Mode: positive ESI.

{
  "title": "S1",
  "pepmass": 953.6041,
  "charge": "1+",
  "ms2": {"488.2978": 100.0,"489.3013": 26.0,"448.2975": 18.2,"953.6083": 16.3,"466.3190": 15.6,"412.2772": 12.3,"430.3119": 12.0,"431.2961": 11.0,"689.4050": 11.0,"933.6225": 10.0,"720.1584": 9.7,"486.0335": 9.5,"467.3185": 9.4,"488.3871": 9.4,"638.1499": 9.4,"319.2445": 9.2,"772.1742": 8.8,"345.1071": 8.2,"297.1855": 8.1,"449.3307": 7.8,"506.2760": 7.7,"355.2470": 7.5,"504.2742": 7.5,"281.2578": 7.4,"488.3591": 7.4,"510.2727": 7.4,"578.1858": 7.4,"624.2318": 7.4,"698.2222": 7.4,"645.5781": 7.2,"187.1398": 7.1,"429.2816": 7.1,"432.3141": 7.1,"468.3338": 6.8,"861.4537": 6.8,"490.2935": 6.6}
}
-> The ion is C52H86N2NaO12+. This ion alone may not settle the call. Estimated probability 0.94. Retention time: 5.0 min.

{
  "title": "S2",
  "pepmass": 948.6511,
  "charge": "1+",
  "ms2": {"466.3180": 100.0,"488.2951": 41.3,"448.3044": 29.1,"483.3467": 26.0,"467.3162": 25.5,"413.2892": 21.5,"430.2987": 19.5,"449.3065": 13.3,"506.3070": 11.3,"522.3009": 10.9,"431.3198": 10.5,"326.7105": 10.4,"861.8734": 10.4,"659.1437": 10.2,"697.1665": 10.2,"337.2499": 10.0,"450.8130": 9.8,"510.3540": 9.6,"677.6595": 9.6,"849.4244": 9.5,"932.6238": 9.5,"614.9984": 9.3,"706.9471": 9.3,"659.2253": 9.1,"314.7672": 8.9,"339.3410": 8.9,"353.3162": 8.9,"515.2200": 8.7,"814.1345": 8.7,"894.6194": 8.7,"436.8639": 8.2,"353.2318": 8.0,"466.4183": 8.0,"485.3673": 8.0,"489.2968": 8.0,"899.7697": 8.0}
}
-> The ion is C52H90N3O12+. This ion alone may not settle the call. Estimated probability 0.97. Retention time: 5.0 min.

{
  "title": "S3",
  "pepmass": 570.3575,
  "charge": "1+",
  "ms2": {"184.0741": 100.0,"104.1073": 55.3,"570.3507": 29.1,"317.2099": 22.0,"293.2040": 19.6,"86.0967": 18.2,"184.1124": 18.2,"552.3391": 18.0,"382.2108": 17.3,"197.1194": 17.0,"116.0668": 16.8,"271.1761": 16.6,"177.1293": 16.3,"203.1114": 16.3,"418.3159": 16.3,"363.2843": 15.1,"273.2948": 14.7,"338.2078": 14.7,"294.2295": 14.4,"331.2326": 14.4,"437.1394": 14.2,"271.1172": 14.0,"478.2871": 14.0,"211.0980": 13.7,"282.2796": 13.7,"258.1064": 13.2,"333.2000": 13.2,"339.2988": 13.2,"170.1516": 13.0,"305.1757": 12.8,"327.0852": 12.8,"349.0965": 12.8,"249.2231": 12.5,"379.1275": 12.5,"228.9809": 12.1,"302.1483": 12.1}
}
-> Fragments: 305.1757 C18H25O4+, 282.2796 C18H36NO+, 184.1124 C13H14N+, 104.1073 C5H14NO+, 86.0967 C5H12N+. Level 3: LPC 22:5 | C30H52NO7P | [M+H]+. Retention time: 6.9 min.

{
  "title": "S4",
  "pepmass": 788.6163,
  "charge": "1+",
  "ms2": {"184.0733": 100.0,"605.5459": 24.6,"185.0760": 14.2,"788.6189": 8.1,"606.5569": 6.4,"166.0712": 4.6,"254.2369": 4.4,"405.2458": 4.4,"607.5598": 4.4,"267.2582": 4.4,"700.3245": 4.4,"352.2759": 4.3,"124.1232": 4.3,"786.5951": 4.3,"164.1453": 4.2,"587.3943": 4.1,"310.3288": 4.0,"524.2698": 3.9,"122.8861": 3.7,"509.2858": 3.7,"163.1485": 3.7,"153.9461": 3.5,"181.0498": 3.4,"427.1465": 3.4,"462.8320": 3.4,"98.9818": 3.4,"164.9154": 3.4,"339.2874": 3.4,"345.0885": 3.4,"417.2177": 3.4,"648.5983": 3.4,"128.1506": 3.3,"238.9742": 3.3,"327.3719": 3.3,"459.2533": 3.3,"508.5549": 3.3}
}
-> PC 36:1, C44H86NO8P, [M+H]+; phosphatidylcholine by its class-specific fragments. Retention time: 7.0 min.

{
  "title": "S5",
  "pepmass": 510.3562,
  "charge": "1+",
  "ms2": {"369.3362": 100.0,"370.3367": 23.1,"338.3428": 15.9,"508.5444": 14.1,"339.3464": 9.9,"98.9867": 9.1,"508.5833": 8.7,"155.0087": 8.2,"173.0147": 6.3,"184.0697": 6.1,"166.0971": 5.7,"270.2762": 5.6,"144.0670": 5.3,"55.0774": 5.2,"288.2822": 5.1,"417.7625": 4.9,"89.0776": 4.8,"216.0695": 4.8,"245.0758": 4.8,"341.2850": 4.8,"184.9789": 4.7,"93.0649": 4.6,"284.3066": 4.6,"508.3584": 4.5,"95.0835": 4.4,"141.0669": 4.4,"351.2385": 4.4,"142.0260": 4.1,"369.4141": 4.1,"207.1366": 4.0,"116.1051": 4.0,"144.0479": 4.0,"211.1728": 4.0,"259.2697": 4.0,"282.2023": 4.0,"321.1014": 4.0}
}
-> The ion is C25H53NO7P+. Likely class: Glycerophospholipids. Estimated probability 0.99. Retention time: 8.2 min.

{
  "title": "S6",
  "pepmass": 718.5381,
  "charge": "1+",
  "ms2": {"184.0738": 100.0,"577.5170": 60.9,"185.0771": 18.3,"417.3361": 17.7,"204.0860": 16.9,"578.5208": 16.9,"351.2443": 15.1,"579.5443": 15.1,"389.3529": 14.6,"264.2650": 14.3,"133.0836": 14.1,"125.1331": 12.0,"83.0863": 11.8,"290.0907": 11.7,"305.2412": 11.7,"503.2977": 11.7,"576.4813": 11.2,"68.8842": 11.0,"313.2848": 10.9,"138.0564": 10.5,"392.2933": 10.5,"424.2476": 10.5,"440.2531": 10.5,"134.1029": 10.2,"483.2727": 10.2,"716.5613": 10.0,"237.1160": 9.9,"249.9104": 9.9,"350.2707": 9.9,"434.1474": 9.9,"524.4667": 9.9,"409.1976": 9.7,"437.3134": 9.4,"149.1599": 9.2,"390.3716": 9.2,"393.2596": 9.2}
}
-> Assigned ions: 577.5170 C37H69O4+, 204.0860 C8H14NO5+, 125.1331 C9H17+, 83.0863 C6H11+. The ion is C39H77NO8P+. Estimated probability 0.98. Retention time: 8.4 min.

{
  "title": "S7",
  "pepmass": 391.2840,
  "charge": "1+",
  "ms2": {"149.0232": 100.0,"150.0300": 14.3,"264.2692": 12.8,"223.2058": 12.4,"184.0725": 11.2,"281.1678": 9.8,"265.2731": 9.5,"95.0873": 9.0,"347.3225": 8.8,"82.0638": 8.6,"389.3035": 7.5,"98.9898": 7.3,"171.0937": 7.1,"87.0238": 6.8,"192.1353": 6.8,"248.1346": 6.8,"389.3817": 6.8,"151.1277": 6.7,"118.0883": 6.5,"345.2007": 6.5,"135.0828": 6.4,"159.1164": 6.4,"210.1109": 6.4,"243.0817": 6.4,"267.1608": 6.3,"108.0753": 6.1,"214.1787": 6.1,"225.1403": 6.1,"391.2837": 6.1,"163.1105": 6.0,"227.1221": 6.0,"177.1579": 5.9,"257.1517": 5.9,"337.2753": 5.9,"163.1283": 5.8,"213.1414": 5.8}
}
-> Peaks explained: 223.2058 C15H27O+, 159.1164 C12H15+, 149.0232 C8H5O3+. The ion is C24H39O4+. Likely class: Benzene and substituted derivatives. Estimated probability 0.97. Retention time: 10.0 min.

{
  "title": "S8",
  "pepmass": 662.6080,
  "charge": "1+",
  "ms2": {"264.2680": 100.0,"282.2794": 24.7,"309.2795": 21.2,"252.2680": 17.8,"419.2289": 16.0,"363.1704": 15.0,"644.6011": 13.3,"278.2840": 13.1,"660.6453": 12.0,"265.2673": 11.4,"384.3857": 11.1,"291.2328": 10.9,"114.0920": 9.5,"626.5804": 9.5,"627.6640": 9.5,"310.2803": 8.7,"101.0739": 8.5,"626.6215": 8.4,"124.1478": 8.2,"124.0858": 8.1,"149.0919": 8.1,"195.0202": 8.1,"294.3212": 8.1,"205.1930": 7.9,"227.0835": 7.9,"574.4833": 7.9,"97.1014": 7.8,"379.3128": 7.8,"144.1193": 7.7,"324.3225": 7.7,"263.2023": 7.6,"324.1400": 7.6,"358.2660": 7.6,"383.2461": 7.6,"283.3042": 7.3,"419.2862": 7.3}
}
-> The ion is C42H80NO4+. Estimated probability 0.95. Retention time: 11.0 min.

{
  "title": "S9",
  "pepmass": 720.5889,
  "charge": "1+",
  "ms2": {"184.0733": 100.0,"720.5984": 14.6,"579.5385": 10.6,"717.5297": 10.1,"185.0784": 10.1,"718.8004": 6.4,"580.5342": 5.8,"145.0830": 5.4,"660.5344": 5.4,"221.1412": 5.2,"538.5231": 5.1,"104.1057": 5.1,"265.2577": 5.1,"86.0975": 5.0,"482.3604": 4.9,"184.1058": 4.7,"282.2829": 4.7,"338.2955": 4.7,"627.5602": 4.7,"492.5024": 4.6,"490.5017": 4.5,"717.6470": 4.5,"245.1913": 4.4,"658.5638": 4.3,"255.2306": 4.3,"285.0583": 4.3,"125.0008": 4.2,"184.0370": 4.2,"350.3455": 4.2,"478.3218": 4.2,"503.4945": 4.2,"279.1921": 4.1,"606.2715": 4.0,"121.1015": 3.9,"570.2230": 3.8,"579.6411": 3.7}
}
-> [M+H]+ of PC O-32:0, C40H82NO7P (rule-based lipid annotation). Retention time: 11.6 min.

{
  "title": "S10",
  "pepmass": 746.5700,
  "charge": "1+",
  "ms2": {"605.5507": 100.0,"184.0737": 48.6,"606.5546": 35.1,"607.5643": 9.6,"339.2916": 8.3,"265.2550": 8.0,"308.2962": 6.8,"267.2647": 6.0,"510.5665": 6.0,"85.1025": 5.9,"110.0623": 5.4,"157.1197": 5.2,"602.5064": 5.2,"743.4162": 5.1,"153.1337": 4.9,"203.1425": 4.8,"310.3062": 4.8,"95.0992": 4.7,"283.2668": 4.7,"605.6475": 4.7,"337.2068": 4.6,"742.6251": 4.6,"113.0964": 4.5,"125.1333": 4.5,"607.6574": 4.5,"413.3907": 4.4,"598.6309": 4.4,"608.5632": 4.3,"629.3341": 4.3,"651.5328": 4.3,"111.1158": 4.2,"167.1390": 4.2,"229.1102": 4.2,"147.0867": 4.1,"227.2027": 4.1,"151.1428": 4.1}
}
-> Assigned ions: 607.5643 C39H75O4+, 605.5507 C39H73O4+, 339.2916 C21H39O3+. The ion is C41H81NO8P+. Estimated probability 1.00. Retention time: 11.8 min.

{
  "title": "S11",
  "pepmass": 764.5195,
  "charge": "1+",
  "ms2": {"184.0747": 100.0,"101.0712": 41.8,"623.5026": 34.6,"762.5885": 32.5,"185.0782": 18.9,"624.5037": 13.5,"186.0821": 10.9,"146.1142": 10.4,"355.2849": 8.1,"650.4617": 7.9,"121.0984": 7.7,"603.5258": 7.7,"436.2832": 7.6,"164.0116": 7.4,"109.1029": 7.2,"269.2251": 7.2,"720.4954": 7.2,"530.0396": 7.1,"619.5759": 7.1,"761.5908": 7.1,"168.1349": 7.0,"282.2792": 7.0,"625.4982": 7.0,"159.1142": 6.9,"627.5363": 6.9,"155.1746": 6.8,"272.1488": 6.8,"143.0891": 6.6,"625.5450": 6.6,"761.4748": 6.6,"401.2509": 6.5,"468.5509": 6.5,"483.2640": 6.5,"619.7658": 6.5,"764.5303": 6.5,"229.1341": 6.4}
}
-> Level 4: C43H75NO8P+. Retention time: 11.8 min.

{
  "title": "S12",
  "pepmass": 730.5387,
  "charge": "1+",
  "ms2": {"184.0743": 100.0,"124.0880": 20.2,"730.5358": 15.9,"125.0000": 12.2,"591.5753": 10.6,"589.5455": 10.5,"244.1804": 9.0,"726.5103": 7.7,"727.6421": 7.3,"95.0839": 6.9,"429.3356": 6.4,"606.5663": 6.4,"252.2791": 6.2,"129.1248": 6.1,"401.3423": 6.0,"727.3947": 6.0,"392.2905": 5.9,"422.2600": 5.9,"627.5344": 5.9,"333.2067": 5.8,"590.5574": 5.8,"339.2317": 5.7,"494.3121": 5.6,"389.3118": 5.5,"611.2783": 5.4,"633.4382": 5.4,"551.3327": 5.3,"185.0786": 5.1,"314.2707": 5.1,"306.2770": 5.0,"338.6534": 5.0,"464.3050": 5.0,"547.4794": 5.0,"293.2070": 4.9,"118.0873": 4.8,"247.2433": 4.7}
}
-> PC 32:2, C40H76NO8P, [M+H]+; phosphatidylcholine by its class-specific fragments. Retention time: 12.2 min.

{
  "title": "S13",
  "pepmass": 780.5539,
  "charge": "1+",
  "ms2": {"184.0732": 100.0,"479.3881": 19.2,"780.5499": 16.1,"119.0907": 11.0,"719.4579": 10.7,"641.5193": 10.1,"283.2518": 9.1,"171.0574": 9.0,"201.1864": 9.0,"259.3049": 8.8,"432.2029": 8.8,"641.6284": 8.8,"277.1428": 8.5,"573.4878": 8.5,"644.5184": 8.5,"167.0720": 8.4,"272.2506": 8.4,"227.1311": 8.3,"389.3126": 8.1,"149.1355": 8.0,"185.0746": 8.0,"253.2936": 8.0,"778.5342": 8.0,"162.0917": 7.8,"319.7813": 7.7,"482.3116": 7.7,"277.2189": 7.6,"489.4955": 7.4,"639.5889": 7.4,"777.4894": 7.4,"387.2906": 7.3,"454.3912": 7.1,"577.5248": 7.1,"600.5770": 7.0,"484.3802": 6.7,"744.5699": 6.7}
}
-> Lipid: PC 36:5 (C44H78NO8P, [M+H]+). Retention time: 12.3 min.

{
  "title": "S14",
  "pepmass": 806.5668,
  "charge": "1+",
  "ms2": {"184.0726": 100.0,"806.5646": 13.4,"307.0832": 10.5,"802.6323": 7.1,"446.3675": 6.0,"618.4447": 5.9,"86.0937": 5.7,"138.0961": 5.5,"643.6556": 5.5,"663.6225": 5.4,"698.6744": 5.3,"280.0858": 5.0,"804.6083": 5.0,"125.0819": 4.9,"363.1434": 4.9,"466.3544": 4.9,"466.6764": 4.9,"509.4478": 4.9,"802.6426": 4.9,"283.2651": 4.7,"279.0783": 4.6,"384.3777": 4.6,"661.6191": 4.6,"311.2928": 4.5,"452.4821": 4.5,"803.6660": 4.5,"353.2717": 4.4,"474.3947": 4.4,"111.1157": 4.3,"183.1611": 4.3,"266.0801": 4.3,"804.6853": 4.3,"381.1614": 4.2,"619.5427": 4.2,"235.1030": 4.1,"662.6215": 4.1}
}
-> [M+H]+ of PC 38:6, C46H80NO8P (rule-based lipid annotation). Retention time: 12.4 min.

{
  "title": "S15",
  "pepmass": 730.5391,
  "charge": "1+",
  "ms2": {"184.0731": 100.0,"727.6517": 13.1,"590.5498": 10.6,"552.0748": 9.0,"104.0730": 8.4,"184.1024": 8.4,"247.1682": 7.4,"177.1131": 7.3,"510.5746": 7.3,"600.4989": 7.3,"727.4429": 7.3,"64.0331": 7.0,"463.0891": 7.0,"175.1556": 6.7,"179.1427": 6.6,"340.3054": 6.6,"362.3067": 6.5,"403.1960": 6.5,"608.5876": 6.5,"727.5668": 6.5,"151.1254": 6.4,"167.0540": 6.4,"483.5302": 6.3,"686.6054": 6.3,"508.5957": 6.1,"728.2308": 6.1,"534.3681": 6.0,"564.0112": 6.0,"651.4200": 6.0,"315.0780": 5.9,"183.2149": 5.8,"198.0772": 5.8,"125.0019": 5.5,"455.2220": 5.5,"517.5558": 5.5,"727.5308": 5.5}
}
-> Level 3: PC 32:2 | C40H76NO8P | [M+H]+. Retention time: 12.8 min.

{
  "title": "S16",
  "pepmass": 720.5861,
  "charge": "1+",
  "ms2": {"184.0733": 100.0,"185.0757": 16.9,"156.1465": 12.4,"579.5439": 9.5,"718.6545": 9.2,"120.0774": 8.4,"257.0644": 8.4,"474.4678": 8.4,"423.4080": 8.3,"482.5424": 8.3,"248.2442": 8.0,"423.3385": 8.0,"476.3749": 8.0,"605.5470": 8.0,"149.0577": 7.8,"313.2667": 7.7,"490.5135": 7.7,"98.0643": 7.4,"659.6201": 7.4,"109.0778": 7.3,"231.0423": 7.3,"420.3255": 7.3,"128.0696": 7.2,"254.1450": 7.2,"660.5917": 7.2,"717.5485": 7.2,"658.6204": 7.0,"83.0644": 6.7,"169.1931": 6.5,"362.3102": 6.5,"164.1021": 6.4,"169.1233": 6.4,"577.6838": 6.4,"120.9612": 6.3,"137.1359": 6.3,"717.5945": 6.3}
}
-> Level 3: PC O-32:0 | C40H82NO7P | [M+H]+. Only the total of carbons and double bonds is known. Retention time: 13.1 min.

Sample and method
Source given for the study: Homo sapiens
Acquired on: maXis
Material: fermented food
Food sample: FF13
Project: CF Sputum vs. Food
Keywords: sputum
MassIVE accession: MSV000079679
